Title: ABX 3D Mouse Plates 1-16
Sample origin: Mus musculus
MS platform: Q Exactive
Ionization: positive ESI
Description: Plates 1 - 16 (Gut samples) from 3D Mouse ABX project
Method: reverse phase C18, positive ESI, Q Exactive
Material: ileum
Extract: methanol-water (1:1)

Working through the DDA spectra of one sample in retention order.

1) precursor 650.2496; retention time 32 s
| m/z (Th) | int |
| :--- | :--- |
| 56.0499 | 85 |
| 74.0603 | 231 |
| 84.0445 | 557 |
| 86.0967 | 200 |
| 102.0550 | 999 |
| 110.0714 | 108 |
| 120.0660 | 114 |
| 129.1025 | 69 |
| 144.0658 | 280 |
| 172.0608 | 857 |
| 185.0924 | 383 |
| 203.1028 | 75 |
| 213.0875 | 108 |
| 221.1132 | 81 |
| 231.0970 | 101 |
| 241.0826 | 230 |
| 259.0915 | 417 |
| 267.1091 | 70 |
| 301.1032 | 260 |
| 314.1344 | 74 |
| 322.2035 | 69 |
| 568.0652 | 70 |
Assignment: C25H40N5O15+; most likely C25H39N5O15 as [M+H]+. No structure assigned.
Fragment ions: 322.2035 C19H24N5+ | 314.1344 C13H20N3O6+ | 301.1032 C12H17N2O7+ | 267.1091 C11H15N4O4+ | 259.0915 C8H13N5O5+• | 241.0826 C10H13N2O5+ | 231.0970 C9H15N2O5+ | 221.1132 C8H17N2O5+ | 213.0875 C9H13N2O4+ | 203.1028 C8H15N2O4+ | 185.0924 C8H13N2O3+ | 172.0608 C7H10NO4+ | 144.0658 C6H10NO3+ | 120.0660 C4H10NO3+ | 110.0714 C5H8N3+ | 102.0550 C4H8NO2+ | 86.0967 C5H12N+ | 84.0445 C4H6NO+ | 74.0603 C3H8NO+ | 56.0499 C3H6N+
Structure candidates for C25H39N5O15 [M+H]+, most likely first: CC(=O)NC(CCC(=O)O)C(=O)NC(CCC(=O)O)C(=O)NC(CCC(=O)O)C(=O)NC(C(=O)NC(C(=O)O)C(C)O)C(C)O (in silico): 19% | none of these: 81%

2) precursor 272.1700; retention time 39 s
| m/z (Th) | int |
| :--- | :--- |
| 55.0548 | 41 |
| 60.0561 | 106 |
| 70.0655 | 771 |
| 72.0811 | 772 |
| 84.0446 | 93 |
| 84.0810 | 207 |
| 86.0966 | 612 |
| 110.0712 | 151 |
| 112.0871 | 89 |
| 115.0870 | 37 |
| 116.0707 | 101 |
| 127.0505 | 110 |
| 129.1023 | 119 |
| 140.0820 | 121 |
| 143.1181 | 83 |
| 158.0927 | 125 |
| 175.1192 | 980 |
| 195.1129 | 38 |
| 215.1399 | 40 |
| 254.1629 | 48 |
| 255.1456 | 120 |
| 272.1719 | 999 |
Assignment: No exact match. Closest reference: Valylarginine, CC(C)C(N)C(=O)NC(CCCN=C(N)N)C(=O)O ([M+H]+ 274.1874), shifted by -2.0157 (-H2). Likely C11H21N5O3, observed as [M+H]+. Likely change: two fewer hydrogens (one more ring or double bond). Treat the relationship as a lead only.
Fragment ions: 272.1719 C11H22N5O3+ (precursor) | 255.1456 C11H19N4O3+ (loss of NH3) | 215.1399 C10H19N2O3+ (loss of CH3N3) | 195.1129 C10H15N2O2+ (loss of CH7N3O) | 175.1192 C6H15N4O2+ (loss of C5H7NO) | 158.0927 C6H12N3O2+ | 140.0820 C6H10N3O+ | 116.0707 C5H10NO2+ | 115.0870 C5H11N2O+ | 112.0871 C5H10N3+ | 110.0712 C5H8N3+ | 86.0966 C5H12N+ | 84.0810 C5H10N+ | 72.0811 C4H10N+ | 70.0655 C4H8N+ | 55.0548 C4H7+

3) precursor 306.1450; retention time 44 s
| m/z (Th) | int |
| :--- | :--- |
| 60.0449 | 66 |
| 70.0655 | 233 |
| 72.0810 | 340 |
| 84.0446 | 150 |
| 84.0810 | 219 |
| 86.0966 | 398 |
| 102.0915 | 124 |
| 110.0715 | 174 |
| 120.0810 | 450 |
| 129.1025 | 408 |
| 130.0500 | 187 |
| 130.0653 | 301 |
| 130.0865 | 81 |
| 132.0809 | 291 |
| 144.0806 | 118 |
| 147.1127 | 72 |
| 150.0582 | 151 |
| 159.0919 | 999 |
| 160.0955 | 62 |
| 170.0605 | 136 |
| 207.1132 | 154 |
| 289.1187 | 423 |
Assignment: Ion formula probably C15H20N3O4+.
Fragment ions: 289.1187 C15H17N2O4+ (loss of NH3) | 207.1132 C11H15N2O2+ (loss of C4H5NO2) | 170.0605 C11H8NO+ | 159.0919 C10H11N2+ | 147.1127 C6H15N2O2+ | 144.0806 C10H10N+ | 132.0809 C9H10N+ | 130.0865 C6H12NO2+ | 130.0653 C9H8N+ | 130.0500 C5H8NO3+ | 120.0810 C8H10N+ | 110.0715 C5H8N3+ | 102.0915 C5H12NO+ | 86.0966 C5H12N+ | 84.0810 C5H10N+ | 84.0446 C4H6NO+ | 72.0810 C4H10N+ | 70.0655 C4H8N+ | 60.0449 C2H6NO+

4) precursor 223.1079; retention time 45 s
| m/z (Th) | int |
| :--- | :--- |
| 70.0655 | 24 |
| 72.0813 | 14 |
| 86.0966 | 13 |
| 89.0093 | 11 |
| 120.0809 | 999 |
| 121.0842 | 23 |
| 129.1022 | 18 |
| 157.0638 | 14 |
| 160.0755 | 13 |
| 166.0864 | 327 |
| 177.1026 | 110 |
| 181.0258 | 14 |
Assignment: The ion is C11H15N2O3+. Likely class: Carboxylic acids and derivatives.
Fragment ions: 177.1026 C10H13N2O+ (loss of CH2O2) | 166.0864 C9H12NO2+ (loss of C2H3NO) | 120.0809 C8H10N+

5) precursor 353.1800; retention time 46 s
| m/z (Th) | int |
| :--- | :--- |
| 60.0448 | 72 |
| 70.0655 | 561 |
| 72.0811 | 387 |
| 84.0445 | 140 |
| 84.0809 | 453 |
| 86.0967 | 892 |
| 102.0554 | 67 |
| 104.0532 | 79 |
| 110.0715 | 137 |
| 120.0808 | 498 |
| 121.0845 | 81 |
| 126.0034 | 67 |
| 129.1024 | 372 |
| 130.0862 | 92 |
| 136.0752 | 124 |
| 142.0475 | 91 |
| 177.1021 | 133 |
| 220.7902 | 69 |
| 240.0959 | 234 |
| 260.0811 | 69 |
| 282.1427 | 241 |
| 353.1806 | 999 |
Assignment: C14H26N4NaO5+; most likely C14H26N4O5 as [M+Na]+. No structure assigned. Another ion of the same compound would help confirm this.
Fragment ions: 353.1806 C14H26N4NaO5+ (precursor) | 282.1427 C11H21N3NaO4+ (loss of C3H5NO) | 240.0959 C8H15N3NaO4+ | 177.1021 C10H13N2O+ | 142.0475 C4H9NNaO3+ | 136.0752 C8H10NO+ | 130.0862 C6H12NO2+ | 120.0808 C8H10N+ | 110.0715 C5H8N3+ | 102.0554 C4H8NO2+ | 86.0967 C5H12N+ | 84.0809 C5H10N+ | 84.0445 C4H6NO+ | 72.0811 C4H10N+ | 70.0655 C4H8N+ | 60.0448 C2H6NO+

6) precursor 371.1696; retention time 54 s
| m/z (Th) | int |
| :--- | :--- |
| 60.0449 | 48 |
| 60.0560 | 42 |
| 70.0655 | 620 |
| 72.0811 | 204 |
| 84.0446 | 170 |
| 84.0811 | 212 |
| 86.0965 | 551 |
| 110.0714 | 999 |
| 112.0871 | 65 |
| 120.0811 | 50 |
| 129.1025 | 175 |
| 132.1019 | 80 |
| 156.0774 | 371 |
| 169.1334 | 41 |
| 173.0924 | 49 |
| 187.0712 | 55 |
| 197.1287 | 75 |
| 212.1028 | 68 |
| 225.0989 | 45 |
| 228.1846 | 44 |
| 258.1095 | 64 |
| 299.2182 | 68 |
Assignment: The ion is C17H24N4NaO4+. Another ion of the same compound would help confirm this.
Fragment ions: 258.1095 C13H17NNaO3+ | 225.0989 C9H13N4O3+ | 212.1028 C9H14N3O3+ | 197.1287 C10H17N2O2+ | 187.0712 C7H11N2O4+ | 173.0924 C7H13N2O3+ | 169.1334 C9H17N2O+ | 156.0774 C6H10N3O2+ | 132.1019 C6H14NO2+ | 120.0811 C8H10N+ | 112.0871 C5H10N3+ | 110.0714 C5H8N3+ | 86.0965 C5H12N+ | 84.0811 C5H10N+ | 84.0446 C4H6NO+ | 72.0811 C4H10N+ | 70.0655 C4H8N+ | 60.0449 C2H6NO+

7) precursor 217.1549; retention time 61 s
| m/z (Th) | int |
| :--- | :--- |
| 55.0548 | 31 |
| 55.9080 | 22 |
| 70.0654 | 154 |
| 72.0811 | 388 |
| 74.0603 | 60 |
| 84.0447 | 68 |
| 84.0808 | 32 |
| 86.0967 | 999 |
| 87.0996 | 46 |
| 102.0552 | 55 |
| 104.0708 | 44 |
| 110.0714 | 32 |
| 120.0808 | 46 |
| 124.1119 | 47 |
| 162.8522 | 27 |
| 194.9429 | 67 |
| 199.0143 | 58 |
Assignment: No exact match. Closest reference: Leucylvaline, CC(C)CC(N)C(=O)NC(C(=O)O)C(C)C ([M+H]+ 231.1703), shifted by -14.0157 (-CH2). So [M+H]+ of C10H20N2O3. Reads as one CH2 fewer (demethylated form or lower homolog). The scaffold is a hypothesis.
Fragment ions: 104.0708 C4H10NO2+ | 102.0552 C4H8NO2+ | 86.0967 C5H12N+ | 74.0603 C3H8NO+ | 72.0811 C4H10N+ | 70.0654 C4H8N+ | 55.0548 C4H7+

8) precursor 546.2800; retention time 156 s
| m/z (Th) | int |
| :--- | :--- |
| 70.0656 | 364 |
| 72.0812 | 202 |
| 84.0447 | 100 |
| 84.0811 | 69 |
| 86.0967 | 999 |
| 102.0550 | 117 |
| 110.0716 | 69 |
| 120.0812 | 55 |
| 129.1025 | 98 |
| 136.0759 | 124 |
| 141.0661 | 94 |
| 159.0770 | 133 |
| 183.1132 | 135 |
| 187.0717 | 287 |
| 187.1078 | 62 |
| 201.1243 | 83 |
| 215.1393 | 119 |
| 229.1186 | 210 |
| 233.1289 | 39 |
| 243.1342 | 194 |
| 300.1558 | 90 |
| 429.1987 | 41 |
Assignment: C23H40N5O10+; most likely C23H39N5O10 as [M+H]+. No structure assigned.
Fragment ions: 429.1987 C18H29N4O8+ | 300.1558 C13H22N3O5+ | 243.1342 C11H19N2O4+ | 229.1186 C10H17N2O4+ | 215.1393 C10H19N2O3+ | 201.1243 C9H17N2O3+ | 187.1078 C8H15N2O3+ | 187.0717 C7H11N2O4+ | 183.1132 C9H15N2O2+ | 159.0770 C6H11N2O3+ | 141.0661 C6H9N2O2+ | 136.0759 C8H10NO+ | 120.0812 C8H10N+ | 110.0716 C5H8N3+ | 102.0550 C4H8NO2+ | 86.0967 C5H12N+ | 84.0811 C5H10N+ | 84.0447 C4H6NO+ | 72.0812 C4H10N+ | 70.0656 C4H8N+

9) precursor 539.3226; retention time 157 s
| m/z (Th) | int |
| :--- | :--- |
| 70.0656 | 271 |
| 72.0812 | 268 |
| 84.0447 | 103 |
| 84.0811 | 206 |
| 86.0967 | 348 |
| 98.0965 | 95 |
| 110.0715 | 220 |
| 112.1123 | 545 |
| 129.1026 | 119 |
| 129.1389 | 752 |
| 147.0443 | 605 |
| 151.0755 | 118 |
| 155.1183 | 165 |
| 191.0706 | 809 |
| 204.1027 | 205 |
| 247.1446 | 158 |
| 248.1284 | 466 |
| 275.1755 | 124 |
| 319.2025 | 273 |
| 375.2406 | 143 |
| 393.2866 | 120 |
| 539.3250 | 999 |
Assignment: C30H43N4O5+; most likely C30H42N4O5 as [M+H]+. No structure assigned.
Fragment ions: 539.3250 C30H43N4O5+ (precursor) | 393.2866 C21H37N4O3+ | 375.2406 C20H31N4O3+ | 319.2025 C18H27N2O3+ | 275.1755 C16H23N2O2+ | 248.1284 C14H18NO3+ | 247.1446 C14H19N2O2+ | 204.1027 C12H14NO2+ | 191.0706 C11H11O3+ | 155.1183 C8H15N2O+ | 151.0755 C9H11O2+ | 147.0443 C9H7O2+ | 129.1389 C7H17N2+ | 112.1123 C7H14N+ | 110.0715 C5H8N3+ | 98.0965 C6H12N+ | 86.0967 C5H12N+ | 84.0811 C5H10N+ | 84.0447 C4H6NO+ | 72.0812 C4H10N+ | 70.0656 C4H8N+

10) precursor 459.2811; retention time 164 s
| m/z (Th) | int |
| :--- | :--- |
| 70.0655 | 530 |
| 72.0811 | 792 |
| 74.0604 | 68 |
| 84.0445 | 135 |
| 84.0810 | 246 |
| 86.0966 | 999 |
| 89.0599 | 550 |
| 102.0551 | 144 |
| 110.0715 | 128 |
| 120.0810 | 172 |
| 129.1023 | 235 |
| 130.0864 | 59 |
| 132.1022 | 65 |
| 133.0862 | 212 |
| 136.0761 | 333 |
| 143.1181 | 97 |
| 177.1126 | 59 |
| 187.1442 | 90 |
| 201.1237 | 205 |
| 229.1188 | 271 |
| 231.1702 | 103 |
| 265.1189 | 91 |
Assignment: C21H39N4O7+; most likely C21H38N4O7 as [M+H]+. No structure assigned.
Fragment ions: 231.1702 C11H23N2O3+ | 229.1188 C10H17N2O4+ | 201.1237 C9H17N2O3+ | 187.1442 C9H19N2O2+ | 177.1126 C8H17O4+ | 143.1181 C7H15N2O+ | 136.0761 C8H10NO+ | 133.0862 C6H13O3+ | 132.1022 C6H14NO2+ | 130.0864 C6H12NO2+ | 120.0810 C8H10N+ | 110.0715 C5H8N3+ | 102.0551 C4H8NO2+ | 89.0599 C4H9O2+ | 86.0966 C5H12N+ | 84.0810 C5H10N+ | 84.0445 C4H6NO+ | 74.0604 C3H8NO+ | 72.0811 C4H10N+ | 70.0655 C4H8N+

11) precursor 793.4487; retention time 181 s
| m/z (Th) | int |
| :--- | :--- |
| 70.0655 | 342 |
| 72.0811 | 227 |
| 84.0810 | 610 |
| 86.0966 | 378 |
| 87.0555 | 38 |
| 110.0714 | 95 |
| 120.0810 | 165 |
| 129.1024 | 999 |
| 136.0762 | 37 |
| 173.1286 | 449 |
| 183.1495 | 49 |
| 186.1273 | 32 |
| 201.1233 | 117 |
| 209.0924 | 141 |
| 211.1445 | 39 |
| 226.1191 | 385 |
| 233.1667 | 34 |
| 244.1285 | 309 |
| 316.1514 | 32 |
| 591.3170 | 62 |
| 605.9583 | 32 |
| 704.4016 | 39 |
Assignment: C37H61N8O11+; most likely C37H60N8O11 as [M+H]+. No structure assigned.
Fragment ions: 226.1191 C10H16N3O3+ | 209.0924 C10H13N2O3+ | 201.1233 C9H17N2O3+ | 183.1495 C10H19N2O+ | 173.1286 C8H17N2O2+ | 120.0810 C8H10N+ | 110.0714 C5H8N3+ | 86.0966 C5H12N+ | 84.0810 C5H10N+ | 72.0811 C4H10N+ | 70.0655 C4H8N+

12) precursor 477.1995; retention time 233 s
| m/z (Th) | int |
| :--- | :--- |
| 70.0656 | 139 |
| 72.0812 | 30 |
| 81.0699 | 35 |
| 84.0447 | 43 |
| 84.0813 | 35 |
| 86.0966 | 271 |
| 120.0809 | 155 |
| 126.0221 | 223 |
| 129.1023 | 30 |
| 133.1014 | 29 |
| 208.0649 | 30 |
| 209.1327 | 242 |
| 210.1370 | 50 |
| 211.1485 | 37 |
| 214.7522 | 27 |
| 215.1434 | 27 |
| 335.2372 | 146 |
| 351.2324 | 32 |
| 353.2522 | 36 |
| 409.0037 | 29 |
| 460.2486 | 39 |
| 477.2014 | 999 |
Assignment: C25H30N2NaO6+; most likely C25H30N2O6 as [M+Na]+. No structure assigned. Likely class: Cinnamic acids and derivatives. Another ion of the same compound would help confirm this.
Fragment ions: 477.2014 C25H30N2NaO6+ (precursor) | 215.1434 C15H19O+ | 211.1485 C16H19+ | 209.1327 C16H17+ | 133.1014 C10H13+ | 120.0809 C8H10N+ | 86.0966 C5H12N+ | 84.0813 C5H10N+ | 84.0447 C4H6NO+ | 81.0699 C6H9+ | 72.0812 C4H10N+ | 70.0656 C4H8N+

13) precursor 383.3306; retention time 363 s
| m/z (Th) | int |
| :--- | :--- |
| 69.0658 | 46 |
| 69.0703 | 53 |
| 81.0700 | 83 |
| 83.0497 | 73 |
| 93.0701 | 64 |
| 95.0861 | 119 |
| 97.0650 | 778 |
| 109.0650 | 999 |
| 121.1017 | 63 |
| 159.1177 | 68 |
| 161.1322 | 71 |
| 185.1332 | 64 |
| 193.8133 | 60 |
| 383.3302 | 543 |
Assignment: The ion is C27H43O+.
Fragment ions: 383.3302 C27H43O+ (precursor) | 185.1332 C14H17+ | 161.1322 C12H17+ | 159.1177 C12H15+ | 121.1017 C9H13+ | 109.0650 C7H9O+ | 97.0650 C6H9O+ | 95.0861 C7H11+ | 93.0701 C7H9+ | 83.0497 C5H7O+ | 81.0700 C6H9+ | 69.0703 C5H9+
Structure candidates for C27H42O [M+H]+, most likely first: CC(C)=CCCC(C)C1CCC2C3CC=C4CC(=O)CCC4(C)C3CCC12C: 30% | CCC(C)C=CC(C)C1CCC2C3CCC4=CC(=O)CCC4(C)C3CCC12C: 6% | none of these: 64%

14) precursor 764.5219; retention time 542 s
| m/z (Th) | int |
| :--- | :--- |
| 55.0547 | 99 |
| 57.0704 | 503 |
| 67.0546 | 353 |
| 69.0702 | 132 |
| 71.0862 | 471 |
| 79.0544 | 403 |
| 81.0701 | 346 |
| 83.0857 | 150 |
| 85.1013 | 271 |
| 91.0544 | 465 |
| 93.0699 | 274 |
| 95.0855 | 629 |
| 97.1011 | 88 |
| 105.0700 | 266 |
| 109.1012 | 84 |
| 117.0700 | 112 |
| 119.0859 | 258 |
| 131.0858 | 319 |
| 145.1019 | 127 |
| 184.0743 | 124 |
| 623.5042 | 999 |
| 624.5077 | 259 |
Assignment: The ion is C43H75NO8P+.
Fragment ions: 623.5042 C41H67O4+ | 184.0743 C5H15NO4P+ | 145.1019 C11H13+ | 131.0858 C10H11+ | 119.0859 C9H11+ | 117.0700 C9H9+ | 109.1012 C8H13+ | 105.0700 C8H9+ | 97.1011 C7H13+ | 95.0855 C7H11+ | 93.0699 C7H9+ | 91.0544 C7H7+ | 85.1013 C6H13+ | 83.0857 C6H11+ | 81.0701 C6H9+ | 79.0544 C6H7+ | 71.0862 C5H11+ | 69.0702 C5H9+ | 67.0546 C5H7+ | 57.0704 C4H9+ | 55.0547 C4H7+

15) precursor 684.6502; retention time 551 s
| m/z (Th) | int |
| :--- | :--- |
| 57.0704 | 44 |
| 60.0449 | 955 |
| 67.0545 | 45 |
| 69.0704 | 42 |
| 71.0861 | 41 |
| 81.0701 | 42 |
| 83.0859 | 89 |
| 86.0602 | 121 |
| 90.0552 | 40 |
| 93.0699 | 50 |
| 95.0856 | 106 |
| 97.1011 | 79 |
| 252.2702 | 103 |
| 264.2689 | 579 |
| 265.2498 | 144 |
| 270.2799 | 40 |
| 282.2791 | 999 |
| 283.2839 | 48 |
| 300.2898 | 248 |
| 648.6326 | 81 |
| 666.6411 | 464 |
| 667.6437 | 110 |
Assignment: The ion is C42H86NO5+.
Fragment ions: 666.6411 C42H84NO4+ (loss of H2O) | 648.6326 C42H82NO3+ (loss of 2 H2O) | 300.2898 C18H38NO2+ | 282.2791 C18H36NO+ | 270.2799 C17H36NO+ | 264.2689 C18H34N+ | 97.1011 C7H13+ | 95.0856 C7H11+ | 93.0699 C7H9+ | 90.0552 C3H8NO2+ | 86.0602 C4H8NO+ | 83.0859 C6H11+ | 81.0701 C6H9+ | 71.0861 C5H11+ | 69.0704 C5H9+ | 67.0545 C5H7+ | 60.0449 C2H6NO+ | 57.0704 C4H9+

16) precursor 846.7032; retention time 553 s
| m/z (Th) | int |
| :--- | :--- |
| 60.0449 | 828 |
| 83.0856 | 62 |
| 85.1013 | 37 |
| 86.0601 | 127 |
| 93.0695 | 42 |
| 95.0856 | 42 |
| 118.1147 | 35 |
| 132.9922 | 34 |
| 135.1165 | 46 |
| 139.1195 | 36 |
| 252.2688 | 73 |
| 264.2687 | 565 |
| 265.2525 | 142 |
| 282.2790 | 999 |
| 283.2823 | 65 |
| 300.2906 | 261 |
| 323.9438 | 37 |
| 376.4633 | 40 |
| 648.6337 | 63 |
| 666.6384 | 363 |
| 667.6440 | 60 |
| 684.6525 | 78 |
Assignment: C48H96NO10+; most likely C48H95NO10 as [M+H]+. No structure assigned.
Fragment ions: 684.6525 C42H86NO5+ | 666.6384 C42H84NO4+ | 300.2906 C18H38NO2+ | 282.2790 C18H36NO+ | 265.2525 C18H33O+ | 264.2687 C18H34N+ | 252.2688 C17H34N+ | 135.1165 C10H15+ | 95.0856 C7H11+ | 93.0695 C7H9+ | 86.0601 C4H8NO+ | 83.0856 C6H11+ | 60.0449 C2H6NO+
